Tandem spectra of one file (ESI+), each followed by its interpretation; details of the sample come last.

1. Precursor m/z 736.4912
+++ (>20%):
81.0700 [C6H9+] 91.0543 [C7H7+] 93.0699 [C7H9+] 95.0856 [C7H11+] 311.2576 [C19H35O3+] 595.4727 [C39H63O4+]
++ (5-20%):
79.0545 [C6H7+] 83.0857 [C6H11+] 89.0420 89.0597 97.1014 [C7H13+] 105.0700 [C8H9+] 107.0856 [C8H11+] 109.1012 [C8H13+] 117.0697 [C9H9+] 119.0857 [C9H11+] 121.1013 [C9H13+] 123.1171 [C9H15+] 129.0700 [C10H9+] 131.0854 [C10H11+] 133.0862 135.1167 [C10H15+] 145.1014 [C11H13+] 159.1172 [C12H15+] 187.0191 237.2218 [C16H29O+] 280.2641 [C18H34NO+] 736.4872 [C41H71NO8P+ (precursor)]
ID: Level 3: PE 36:6 | C41H70NO8P | [M+H]+. Only the total of carbons and double bonds is known. tR 10.8 min.

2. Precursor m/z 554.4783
+++ (>20%):
90.0550 [C3H8NO2+] 312.2530 [C18H34NO3+]
++ (5-20%):
81.0701 [C6H9+] 97.1010 [C7H13+] 109.1014 [C8H13+] 121.1013 [C9H13+] 123.1168 [C9H15+] 149.1326 [C11H17+] 252.2316 [C16H30NO+] 330.2642 [C18H36NO4+]
+ (<5%):
83.0858 [C6H11+] 95.0856 [C7H11+] 135.1169 [C10H15+] 205.1957 223.2057 280.2271 [C17H30NO2+]
ID: The ion is C33H64NO5+. Likely class: Carboxylic acids and derivatives. (p = 1.00). tR 10.9 min.

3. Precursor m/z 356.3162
+++ (>20%):
95.0857 [C7H11+] 109.1012 [C8H13+] 127.1119 [C8H15O+] 175.1481 [C13H19+] 193.1584 [C13H21O+] 212.2010 [C13H26NO+] 228.1959 [C13H26NO2+]
++ (5-20%):
81.0702 [C6H9+] 83.0857 [C6H11+] 97.1013 [C7H13+] 107.0859 [C8H11+] 111.1166 [C8H15+] 133.1012 [C10H13+] 135.1170 [C10H15+] 151.1481 [C11H19+] 177.1643 [C13H21+] 195.1744 [C13H23O+] 211.1703 [C13H23O2+] 284.2576 [C17H34NO2+ (loss of C4H8O)] 339.2895 [C21H39O3+ (loss of NH3)] 356.3188 [C21H42NO3+ (precursor)]
+ (<5%):
97.0646 [C6H9O+] 121.1014 [C9H13+] 129.1274 [C8H17O+] 147.1169 229.1814 325.3305 338.3402
ID: The ion is C21H42NO3+. (p = 0.94). tR 11.0 min.

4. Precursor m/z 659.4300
+++ (>20%):
89.0598 109.1014 [C8H13+] 133.0859
++ (5-20%):
87.0441 [C4H7O2+] 90.0635 101.0597 134.0898 177.1123 447.3460 460.2826
+ (<5%):
81.0701 93.0697 98.8827 105.0702 117.0908 119.0852 [C9H11+] 173.1324 459.2800 636.6996
ID: C42H58O6, [M+H]+: Fucoxanthin or an isomer (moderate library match). CC(=O)OC1CC(C)(C)C(=C=CC(C)=CC=CC(C)=CC=CC=C(C)C=CC=C(C)C(=O)CC23OC2(C)CC(O)CC3(C)C)C(C)(O)C1. Compound class: Lipids and lipid-like molecules > Prenol lipids. tR 11.0 min.

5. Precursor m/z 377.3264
+++ (>20%):
123.0805 [C8H11O+]
++ (5-20%):
89.0598 121.1011 [C9H13+] 133.0860 181.1226 [C11H17O2+] 195.1231 [C8H19O5+]
+ (<5%):
139.1120
ID: The ion is C21H45O5+. Likely class: Organooxygen compounds. (p = 0.99). tR 11.1 min.

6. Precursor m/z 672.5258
+++ (>20%):
89.0598 [C4H9O2+] 133.0860 [C6H13O3+] 177.1123 [C8H17O4+]
++ (5-20%):
87.0440 [C4H7O2+] 459.2802 [C20H43O11+]
+ (<5%):
131.0701 [C6H11O3+]
ID: Ion C34H74NO11+, likely [M+NH4]+ of C34H70O11; structure open. Likely class: Organooxygen compounds. (p = 0.93). tR 11.2 min.
Chance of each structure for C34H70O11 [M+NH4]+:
  CCCCCCCCCCCCCCOCCOCCOCCOCCOCCOCCOCCOCCOCCOCCO, p=28%
  CCCCCCCCCCCCC(C)OCCOCCOCCOCCOCCOCCOCCOCCOCCOCCO (in silico), p=5%
  not listed, p=67%

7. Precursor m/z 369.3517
+++ (>20%):
81.0700 [C6H9+] 95.0856 [C7H11+] 109.1013 [C8H13+] 135.1168 [C10H15+] 147.1169 [C11H15+] 149.1327 [C11H17+] 161.1326 [C12H17+] 175.1481 [C13H19+] 369.3515 [C27H45+ (precursor)]
++ (5-20%):
83.0856 [C6H11+] 93.0700 [C7H9+] 97.1010 [C7H13+] 105.0699 [C8H9+] 107.0856 [C8H11+] 111.1169 [C8H15+] 119.0855 [C9H11+] 121.1012 [C9H13+] 123.1170 [C9H15+] 133.1010 [C10H13+] 163.1481 [C12H19+] 189.1637 [C14H21+] 203.1792 [C15H23+] 215.1790 [C16H23+] 229.1953 [C17H25+] 233.2265 [C17H29+] 243.2117 [C18H27+] 259.2419 [C19H31+] 324.3260
ID: The ion is C27H45+. Likely class: Steroids and steroid derivatives. (p = 1.00). tR 11.2 min.

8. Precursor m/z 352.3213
+++ (>20%):
111.0441 [C6H7O2+] 240.2687 [C16H34N+] 242.2844 [C16H36N+]
++ (5-20%):
130.1591 [C8H20N+] 352.3222 [C22H42NO2+ (precursor)]
ID: The ion is C22H42NO2+. (p = 1.00). tR 11.2 min.

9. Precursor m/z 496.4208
+++ (>20%):
89.0598 133.0860 283.1750 [C12H27O7+]
++ (5-20%):
177.1123
+ (<5%):
195.1231 [C8H19O5+] 239.1488
ID: Ion C26H58NO7+, likely [M+NH4]+ of C26H54O7; structure open. Likely class: Organooxygen compounds. (p = 0.92). tR 11.3 min.
Chance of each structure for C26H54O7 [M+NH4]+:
  3,6,9,12,15,18-Hexaoxadotriacontan-1-ol, CCCCCCCCCCCCCCOCCOCCOCCOCCOCCOCCO, p=30%
  CCCCCCCCCCCCC(C)OCCOCCOCCOCCOCCOCCO (in silico), p=7%
  not listed, p=63%

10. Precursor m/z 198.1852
+++ (>20%):
81.0701 [C6H9+] 83.0857 [C6H11+] 95.0856 [C7H11+] 97.0649 [C6H9O+] 97.1012 [C7H13+] 100.0759 [C5H10NO+ (loss of C7H14)] 107.0857 [C8H11+ (loss of C4H13NO)] 111.0804 [C7H11O+ (loss of C5H13N)] 114.0912 [C6H12NO+ (loss of C6H12)] 121.1013 [C9H13+ (loss of C3H11NO)] 163.1483 [C12H19+ (loss of H2O + NH3)] 181.1589 [C12H21O+ (loss of NH3)] 198.1855 [C12H24NO+ (precursor)]
++ (5-20%):
85.0649 [C5H9O+] 86.0604 [C4H8NO+] 93.0701 [C7H9+] 109.1012 [C8H13+ (loss of C4H11NO)] 111.1169 [C8H15+ (loss of C4H9NO)] 123.1165 [C9H15+ (loss of C3H9NO)] 125.0961 [C8H13O+ (loss of C4H11N)] 128.1075 [C7H14NO+ (loss of C5H10)] 135.1167 [C10H15+ (loss of C2H9NO)] 139.1119 [C9H15O+ (loss of C3H9N)] 156.1749
+ (<5%):
79.0548 [C6H7+] 142.1226 [C8H16NO+ (loss of C4H8)] 180.1101 180.9381
ID: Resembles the [M+H-H2O]+ spectrum of 3-hydroxylauric acid (CCCCCCCCCC(O)CC(=O)O, m/z 199.1693); the precursor differs by +HN -O. 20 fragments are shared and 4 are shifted. That gives C12H24NO+. Most simply O replaced by NH (such as acid to amide), position undetermined. tR 11.4 min.

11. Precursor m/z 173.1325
+++ (>20%):
131.0854 [C10H11+ (loss of C3H6)] 173.1328 [C13H17+ (precursor)]
++ (5-20%):
91.0293 105.0698 [C8H9+ (loss of C5H8)] 117.0700 [C9H9+ (loss of C4H8)] 132.0555 145.1018 [C11H13+ (loss of C2H4)] 149.9405
+ (<5%):
81.9394 90.9034 91.0534 [C7H7+ (loss of C6H10)] 129.9307 157.8851
ID: The ion is C13H17+. (p = 0.99). tR 11.4 min.
Chance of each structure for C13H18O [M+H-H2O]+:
  2-(5,6,7,8-tetrahydronaphthalen-2-yl)propan-2-ol, CC(C)(O)c1ccc2c(c1)CCCC2, p=17%
  4-(4-propan-2-ylphenyl)but-3-en-2-ol, CC(O)C=Cc1ccc(C(C)C)cc1, p=9%
  2-methyl-6-propan-2-yl-2,3-dihydro-1H-inden-1-ol, CC(C)c1ccc2c(c1)C(O)C(C)C2, p=5%
  2-(5,6,7,8-tetrahydronaphthalen-1-yl)propan-2-ol, CC(C)(O)c1cccc2c1CCCC2, p=4%
  not listed, p=65%

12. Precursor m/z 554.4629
+++ (>20%):
89.0598 133.0860
++ (5-20%):
85.1014 [C6H13+] 90.0550 97.1014 [C7H13+] 177.1122 327.2021 [C14H31O8+] 537.4345
+ (<5%):
111.1170 299.2940
ID: Ion C29H64NO8+, likely [M+NH4]+ of C29H60O8; structure open. Likely class: Organooxygen compounds. (p = 0.98). tR 11.6 min.
Chance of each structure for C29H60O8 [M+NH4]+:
  CCCCCCCCCCCCCCCOCCOCCOCCOCCOCCOCCOCCO, p=48%
  not listed, p=52%

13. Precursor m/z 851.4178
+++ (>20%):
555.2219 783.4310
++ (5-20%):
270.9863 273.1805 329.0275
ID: Unassigned. tR 12.2 min.

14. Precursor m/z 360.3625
+++ (>20%):
91.0543 [C7H7+] 268.3000 [C18H38N+ (loss of C7H8)] 360.3630 [C25H46N+ (precursor)]
ID: Cetalkonium, CCCCCCCCCCCCCCCC[N+](C)(C)Cc1ccccc1 or a close isomer (C25H46N, [M]+). Likely class: Benzene and substituted derivatives. (p = 0.97). tR 12.2 min.
Chance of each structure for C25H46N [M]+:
  Cetalkonium, CCCCCCCCCCCCCCCC[N+](C)(C)Cc1ccccc1, p=97%
  not listed, p=3%

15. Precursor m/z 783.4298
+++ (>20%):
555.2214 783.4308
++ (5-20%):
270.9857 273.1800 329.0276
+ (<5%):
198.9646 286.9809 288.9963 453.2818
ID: No confident match or formula. tR 12.5 min.

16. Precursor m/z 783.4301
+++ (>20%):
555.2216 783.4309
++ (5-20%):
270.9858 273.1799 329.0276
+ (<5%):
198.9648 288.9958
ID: Not annotated. tR 12.8 min.

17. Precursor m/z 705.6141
+++ (>20%):
115.0866 [C5H11N2O+] 405.3472 [C25H45N2O2+] 637.4278 705.6165 [C43H81N2O5+ (precursor)]
++ (5-20%):
116.0706 [C5H10NO2+] 406.3318 [C25H44NO3+] 423.3587 [C25H47N2O3+]
+ (<5%):
81.0701 95.0856 [C7H11+] 226.9514 291.2678 387.3376 [C25H43N2O+] 688.1307
ID: Ion C43H81N2O5+, likely [M+H]+ of C43H80N2O5; structure open. Likely class: Carboxylic acids and derivatives. (p = 0.95). tR 13.1 min.
Chance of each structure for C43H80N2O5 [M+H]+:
  CCCCCCCCC=CCCCCCCCC(=O)OC(CCCCCCCC=CCCCCCCCC)CC(=O)NC(CCCN)C(=O)O (in silico), p=19%
  CCCCCCCCC=CCCCCCCCC(=O)OC(C=CCCCCCCCC)CCCCCCCCC(=O)NC(CCCN)C(=O)O, p=6%
  not listed, p=75%

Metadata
Species: Pseudo-nitzschia subpacifica
Mass spectrometer: Q-Exactive
Study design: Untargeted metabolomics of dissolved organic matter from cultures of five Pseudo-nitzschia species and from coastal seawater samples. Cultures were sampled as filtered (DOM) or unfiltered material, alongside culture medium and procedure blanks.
Extract: unfiltered
Material: culture dissolved organic matter
Project: Pseudonitzschia Metabolomes
Tags: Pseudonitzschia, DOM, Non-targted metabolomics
